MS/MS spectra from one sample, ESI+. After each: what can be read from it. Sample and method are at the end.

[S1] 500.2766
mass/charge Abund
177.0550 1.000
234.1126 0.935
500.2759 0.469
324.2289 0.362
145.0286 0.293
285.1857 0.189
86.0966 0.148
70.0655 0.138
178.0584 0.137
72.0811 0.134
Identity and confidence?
Ion C27H38N3O6+, likely [M+H]+ of C27H37N3O6; structure open. Estimated probability 0.97. It comes off at 2.8 min.
Chance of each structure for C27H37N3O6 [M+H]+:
- COc1cc(C=CC(=O)NCCCNCCCCNC(=O)CCc2ccc(O)c(OC)c2)ccc1O (in silico) (0.13)
- COc1cc(C=CC(=O)NCCCN(CCCCN)C(=O)CCc2ccc(O)c(OC)c2)ccc1O (in silico) (0.05)
- none of these (0.82)

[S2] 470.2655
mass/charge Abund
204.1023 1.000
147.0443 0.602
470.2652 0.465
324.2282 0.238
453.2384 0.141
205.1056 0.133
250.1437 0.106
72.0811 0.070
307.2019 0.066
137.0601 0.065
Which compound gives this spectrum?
Ion C26H36N3O5+, likely [M+H]+ of C26H35N3O5; structure open. Estimated probability 0.97. It comes off at 2.8 min.

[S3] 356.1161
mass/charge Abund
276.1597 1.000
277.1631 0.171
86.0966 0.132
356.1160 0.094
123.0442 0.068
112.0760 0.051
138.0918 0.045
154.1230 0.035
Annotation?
Ion C16H22NO6S+, likely [M+H]+ of C16H21NO6S; structure open. Class: Organic sulfuric acids and derivatives. Estimated probability 0.94. It comes off at 3.4 min.
Chance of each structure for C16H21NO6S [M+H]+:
- O=C(C=CCCc1ccc(OS(=O)(=O)O)c(O)c1)N1CCCCC1 (in silico) (0.09)
- O=C(C=CCCc1ccc(O)c(OS(=O)(=O)O)c1)N1CCCCC1 (in silico) (0.06)
- none of these (0.85)

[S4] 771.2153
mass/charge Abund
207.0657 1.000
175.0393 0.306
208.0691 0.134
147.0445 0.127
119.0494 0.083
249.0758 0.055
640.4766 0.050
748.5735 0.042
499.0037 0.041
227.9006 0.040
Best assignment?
Composition C37H39O18+; not identified further. Estimated probability 0.99. It comes off at 2.9 min.

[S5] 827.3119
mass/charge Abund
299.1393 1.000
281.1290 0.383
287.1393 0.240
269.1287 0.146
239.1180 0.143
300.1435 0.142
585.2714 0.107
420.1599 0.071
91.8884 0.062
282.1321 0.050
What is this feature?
No annotation. It comes off at 3.2 min.

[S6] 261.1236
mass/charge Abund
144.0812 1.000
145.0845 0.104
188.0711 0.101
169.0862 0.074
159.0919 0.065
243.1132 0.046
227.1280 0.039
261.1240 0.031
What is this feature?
Composition C14H17N2O3+; not identified further. Class: Indoles and derivatives. Estimated probability 1.00. It comes off at 3.1 min.

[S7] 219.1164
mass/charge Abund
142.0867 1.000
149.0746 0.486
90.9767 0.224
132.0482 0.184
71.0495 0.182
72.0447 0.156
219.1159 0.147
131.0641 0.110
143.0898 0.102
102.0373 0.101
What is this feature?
Ion C9H19N2O2S+, likely [M+H]+ of C9H18N2O2S; structure open. Estimated probability 0.95. It comes off at 3.1 min.
Chance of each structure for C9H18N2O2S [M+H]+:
- CC(C)C(=O)NCCC(=O)NCCS (in silico) (0.16)
- N-[3-oxo-3-(2-sulfanylethylamino)propyl]butanamide, CCCC(=O)NCCC(=O)NCCS (0.08)
- none of these (0.76)

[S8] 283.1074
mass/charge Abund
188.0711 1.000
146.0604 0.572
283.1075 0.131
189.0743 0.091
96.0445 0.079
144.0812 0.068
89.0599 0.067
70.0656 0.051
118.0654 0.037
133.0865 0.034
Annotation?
Composition C16H15N2O3+; not identified further. Estimated probability 0.94. It comes off at 2.3 min.
Chance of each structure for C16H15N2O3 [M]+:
- O=C(O)C(Cc1c[nH]c2ccccc12)[n+]1cccc(O)c1 (in silico) (0.23)
- none of these (0.77)

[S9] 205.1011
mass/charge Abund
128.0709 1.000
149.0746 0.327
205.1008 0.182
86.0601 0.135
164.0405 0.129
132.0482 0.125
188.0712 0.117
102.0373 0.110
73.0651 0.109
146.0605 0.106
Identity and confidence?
Ion C8H17N2O2S+, likely [M+H]+ of C8H16N2O2S; structure open. Estimated probability 0.91. It comes off at 2.8 min.
Chance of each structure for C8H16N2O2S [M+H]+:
- CCC(=O)NCCC(=O)NCCS (in silico) (0.10)
- none of these (0.90)

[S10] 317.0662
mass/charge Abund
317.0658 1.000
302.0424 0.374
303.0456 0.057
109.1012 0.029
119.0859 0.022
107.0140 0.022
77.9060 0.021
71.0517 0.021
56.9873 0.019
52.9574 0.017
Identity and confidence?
Composition C16H13O7+; not identified further. Class: Flavonoids. Estimated probability 1.00. It comes off at 3.5 min.

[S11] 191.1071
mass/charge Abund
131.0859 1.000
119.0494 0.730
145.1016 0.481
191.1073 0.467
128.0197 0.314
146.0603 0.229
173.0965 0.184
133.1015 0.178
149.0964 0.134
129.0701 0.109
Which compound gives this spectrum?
Composition C12H15O2+; not identified further. Possibly formed in the source. Estimated probability 0.99. It comes off at 2.5 min.

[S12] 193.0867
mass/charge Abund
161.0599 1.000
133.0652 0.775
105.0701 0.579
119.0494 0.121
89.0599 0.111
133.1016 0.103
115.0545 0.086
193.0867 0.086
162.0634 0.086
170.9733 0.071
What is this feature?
Composition C11H13O3+; not identified further. Class: Phenols. Estimated probability 1.00. It comes off at 2.3 min.

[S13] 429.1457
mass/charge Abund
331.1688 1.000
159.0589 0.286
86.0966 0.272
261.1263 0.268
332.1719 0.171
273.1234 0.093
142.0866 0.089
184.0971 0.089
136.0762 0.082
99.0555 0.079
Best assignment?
Ion C15H30N2O8PS+, likely [M+H]+ of C15H29N2O8PS; structure open. Class: Carboxylic acids and derivatives. Estimated probability 0.93. It comes off at 2.7 min.
Chance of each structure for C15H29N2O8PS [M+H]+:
- butanoyl-4'-phosphopantetheine, CCCC(=O)SCCNC(=O)CCNC(=O)C(O)C(C)(C)COP(=O)(O)O (0.48)
- none of these (0.52)

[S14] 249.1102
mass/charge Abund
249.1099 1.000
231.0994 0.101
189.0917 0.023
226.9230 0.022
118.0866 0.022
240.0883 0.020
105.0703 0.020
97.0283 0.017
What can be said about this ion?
Composition C12H18NaO4+; not identified further. Estimated probability 0.94. It comes off at 2.5 min.
Chance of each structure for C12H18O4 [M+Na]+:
- Dendrodolide N, CC1CCCC(=O)CC=CC(O)CC(=O)O1 (0.09)
- CC(C)(O)C=CC1=CC(=O)C(O)CC1(C)O (0.05)
- acremine A, CC(C)(O)C=CC1=CC(=O)C(C)(O)CC1O (0.04)
- none of these (0.82)

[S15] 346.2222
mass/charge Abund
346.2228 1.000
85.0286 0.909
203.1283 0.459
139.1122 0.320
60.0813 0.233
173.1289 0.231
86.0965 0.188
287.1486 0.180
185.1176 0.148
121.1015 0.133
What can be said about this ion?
Lipid: CAR 10:1;O2 (C17H31NO6, [M+H]+). It comes off at 2.9 min.

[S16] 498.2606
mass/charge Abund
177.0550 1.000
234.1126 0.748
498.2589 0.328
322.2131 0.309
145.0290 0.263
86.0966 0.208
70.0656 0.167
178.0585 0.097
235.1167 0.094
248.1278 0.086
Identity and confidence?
Di-feruloyl-spermidine, COc1cc(C=CC(=O)NCCCCNCCCNC(=O)C=Cc2ccc(O)c(OC)c2)ccc1O or a close isomer (C27H35N3O6, [M+H]+). Estimated probability 0.92. It comes off at 2.9 min.
Chance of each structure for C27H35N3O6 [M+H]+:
- Di-feruloyl-spermidine, COc1cc(C=CC(=O)NCCCCNCCCNC(=O)C=Cc2ccc(O)c(OC)c2)ccc1O (0.39)
- COc1cc(C=CC(=O)NCCCN(CCCCN)C(=O)C=Cc2ccc(O)c(OC)c2)ccc1O (0.14)
- COc1cc(C=CC(=O)NCCCCN(CCCN)C(=O)C=Cc2ccc(O)c(OC)c2)ccc1O (0.10)
- none of these (0.37)

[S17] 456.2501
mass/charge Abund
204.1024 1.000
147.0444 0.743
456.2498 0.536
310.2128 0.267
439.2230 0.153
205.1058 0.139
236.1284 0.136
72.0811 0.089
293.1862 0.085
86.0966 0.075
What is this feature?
Composition C25H34N3O5+; not identified further. Class: Cinnamic acids and derivatives. Estimated probability 1.00. It comes off at 2.6 min.

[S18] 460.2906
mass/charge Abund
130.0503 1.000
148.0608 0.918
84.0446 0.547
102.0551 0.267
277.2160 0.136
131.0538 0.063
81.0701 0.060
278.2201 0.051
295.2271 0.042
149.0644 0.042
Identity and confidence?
Ion C23H42NO8+, likely [M+H]+ of C23H41NO8; structure open. Class: Carboxylic acids and derivatives. Estimated probability 0.93. It comes off at 3.5 min.

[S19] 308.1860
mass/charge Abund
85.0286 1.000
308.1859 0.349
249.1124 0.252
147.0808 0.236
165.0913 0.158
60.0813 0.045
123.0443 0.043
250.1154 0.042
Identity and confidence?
Composition C17H26NO4+; not identified further. Estimated probability 1.00. It comes off at 3.3 min.

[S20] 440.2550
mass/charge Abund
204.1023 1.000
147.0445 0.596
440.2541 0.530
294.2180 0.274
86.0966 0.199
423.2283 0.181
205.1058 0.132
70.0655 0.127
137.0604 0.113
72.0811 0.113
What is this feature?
Composition C25H34N3O4+; not identified further. Class: Cinnamic acids and derivatives. Estimated probability 1.00. It comes off at 2.7 min.

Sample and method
Species: Homo sapiens
MS platform: Q Exactive
Study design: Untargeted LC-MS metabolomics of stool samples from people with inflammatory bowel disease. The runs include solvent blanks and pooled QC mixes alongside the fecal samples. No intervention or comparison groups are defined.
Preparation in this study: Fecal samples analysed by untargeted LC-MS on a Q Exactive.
Clinical group: inflammatory bowel disease
Material: feces
Project: IBD Stool Samples Metabolomics
Keywords: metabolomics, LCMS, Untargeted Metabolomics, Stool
